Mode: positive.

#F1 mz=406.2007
225.0905; 100 [C15H13O2+] / 213.0906; 47 [C14H13O2+] / 88.0755; 26 [C4H10NO+] / 119.0490; 10 [C8H7O+] / 107.0490; 9 [C7H7O+] / 319.1325; 5 [C21H19O3+ (C4H9NO lost)] / 406.2018; 3 [C25H28NO4+ precursor] / 137.0596; 3 / 206.1174; 2
Best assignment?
C25H28NO4+; most likely C25H27NO4 as [M+H]+. No structure assigned. Retention time: 357 s.
Ranked candidates for C25H27NO4 [M+H]+: 0.15 Oc1ccccc1Cc1cccc(Cc2cccc(CN3CCOCC3)c2O)c1O (in silico) | 0.85 not listed

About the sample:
Organism: Nicotiana benthamiana
Mass spectrometer: Q Exactive
Genotype: empty vector control
Dataset: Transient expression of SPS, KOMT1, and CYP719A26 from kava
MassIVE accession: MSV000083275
